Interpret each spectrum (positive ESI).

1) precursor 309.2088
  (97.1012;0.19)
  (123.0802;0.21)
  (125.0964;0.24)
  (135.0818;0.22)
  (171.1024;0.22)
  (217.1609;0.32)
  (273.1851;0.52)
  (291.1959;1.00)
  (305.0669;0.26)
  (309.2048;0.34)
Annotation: Ion formula C18H29O4+; adduct and structure open. Retention 8.1 min.
Annotated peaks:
  309.2048: C18H29O4+ (precursor)
  291.1959: C18H27O3+
  273.1851: C18H25O2+
  171.1024: C9H15O3+
  125.0964: C8H13O+
  123.0802: C8H11O+
  97.1012: C7H13+

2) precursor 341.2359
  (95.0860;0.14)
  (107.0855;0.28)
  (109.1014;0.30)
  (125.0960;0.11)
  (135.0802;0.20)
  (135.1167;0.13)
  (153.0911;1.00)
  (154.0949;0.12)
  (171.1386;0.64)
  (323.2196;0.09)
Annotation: Ion formula C19H33O5+; adduct and structure open. Retention 8.1 min.
Annotated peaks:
  171.1386: C10H19O2+
  153.0911: C9H13O2+
  135.1167: C10H15+
  135.0802: C9H11O+
  125.0960: C8H13O+
  109.1014: C8H13+
  107.0855: C8H11+
  95.0860: C7H11+

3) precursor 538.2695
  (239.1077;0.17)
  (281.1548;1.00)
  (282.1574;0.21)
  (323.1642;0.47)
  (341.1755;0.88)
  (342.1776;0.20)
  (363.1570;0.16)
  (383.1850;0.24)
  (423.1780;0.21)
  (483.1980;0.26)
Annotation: C27H36O10, [M+NH4]+: OC1c2cc(C(C)C)cc(O)c2C2(C)C(OC(C)=O)CC(OC(C)=O)C(C)(C(=O)OC)C2C1OC(C)=O or an isomer (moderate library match). Retention 8.0 min.
Annotated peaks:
  341.1755: C21H25O4+
  281.1548: C19H21O2+
  239.1077: C16H15O2+

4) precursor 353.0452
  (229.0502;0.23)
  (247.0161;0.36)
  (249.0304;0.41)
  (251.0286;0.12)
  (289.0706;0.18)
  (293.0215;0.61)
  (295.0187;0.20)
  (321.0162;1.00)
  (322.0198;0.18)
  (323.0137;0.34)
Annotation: Likely formula C16H13ClO7 ([M+H]+, ion C16H14ClO7+). Retention 8.2 min.
Candidates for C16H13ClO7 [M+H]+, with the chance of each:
  Chloromonilinic acid B, COC(=O)Cc1c(C(Cl)=CC(=O)O)oc2cc(C)cc(O)c2c1=O: 0.18
  other: 0.82
Annotated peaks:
  321.0162: C15H10ClO6+
  293.0215: C14H10ClO5+
  289.0706: C15H13O6+
  247.0161: C13H8ClO3+
  229.0502: C13H9O4+

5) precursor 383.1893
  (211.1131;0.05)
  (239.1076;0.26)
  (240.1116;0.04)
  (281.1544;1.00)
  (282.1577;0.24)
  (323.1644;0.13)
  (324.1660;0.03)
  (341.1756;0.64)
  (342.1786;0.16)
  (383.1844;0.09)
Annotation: Ion formula C23H27O5+; adduct and structure open. Retention 8.0 min.
Candidates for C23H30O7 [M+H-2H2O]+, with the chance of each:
  COC(=O)C1(C)CCC(=O)C2(C)c3c(O)cc(C(C)C)cc3C(O)C(OC(C)=O)C12: 0.27
  other: 0.73
Annotated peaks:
  383.1844: C23H27O5+ (precursor)
  341.1756: C21H25O4+
  323.1644: C21H23O3+
  281.1544: C19H21O2+
  239.1076: C16H15O2+
  211.1131: C15H15O+

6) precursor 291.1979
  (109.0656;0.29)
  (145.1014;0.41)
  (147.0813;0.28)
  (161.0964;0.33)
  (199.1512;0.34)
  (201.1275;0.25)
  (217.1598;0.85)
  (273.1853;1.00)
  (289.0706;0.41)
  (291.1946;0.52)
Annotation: Ion formula C18H27O3+; adduct and structure open. Retention 8.1 min.
Annotated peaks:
  291.1946: C18H27O3+ (precursor)
  273.1853: C18H25O2+
  217.1598: C15H21O+
  201.1275: C14H17O+
  161.0964: C11H13O+
  147.0813: C10H11O+
  145.1014: C11H13+
  109.0656: C7H9O+

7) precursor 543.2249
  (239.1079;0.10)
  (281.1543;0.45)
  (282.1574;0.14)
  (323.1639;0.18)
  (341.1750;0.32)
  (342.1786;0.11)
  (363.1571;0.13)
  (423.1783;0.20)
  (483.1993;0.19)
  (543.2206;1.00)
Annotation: [M+Na]+ of C27H36O10; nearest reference COC(=O)C1(C)C(OC(C)=O)CC(OC(C)=O)C2(C)c3c(O)cc(C(C)C)cc3C(O)C(OC(C)=O)C12, or a close isomer. Retention 8.0 min.
Annotated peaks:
  543.2206: C27H36NaO10+ (precursor)
  483.1993: C25H32NaO8+
  423.1783: C23H28NaO6+
  363.1571: C21H24NaO4+
  341.1750: C21H25O4+
  281.1543: C19H21O2+
  239.1079: C16H15O2+

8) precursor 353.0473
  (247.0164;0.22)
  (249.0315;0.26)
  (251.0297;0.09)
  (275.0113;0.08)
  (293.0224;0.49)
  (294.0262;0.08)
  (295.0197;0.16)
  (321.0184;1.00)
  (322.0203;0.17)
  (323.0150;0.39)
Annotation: Likely formula C16H13ClO7 ([M+H]+, ion C16H14ClO7+). Retention 8.2 min.
Candidates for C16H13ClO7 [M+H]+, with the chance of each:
  Chloromonilinic acid B, COC(=O)Cc1c(C(Cl)=CC(=O)O)oc2cc(C)cc(O)c2c1=O: 0.18
  other: 0.82
Annotated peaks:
  321.0184: C15H10ClO6+
  293.0224: C14H10ClO5+
  275.0113: C14H8ClO4+
  249.0315: C13H10ClO3+
  247.0164: C13H8ClO3+

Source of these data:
MS platform: Maxis II HD Bruker q-TOF
Study design: A spectral library dataset of NIH natural products plate 15 acquired with different MS/MS precursor filtering (isolation) windows from 0.5 to 10 Da. The design tests how window width affects acquisition; blanks are included.
Method: filtering window 10 Da
Material: NIH natural products library plate 15
Study: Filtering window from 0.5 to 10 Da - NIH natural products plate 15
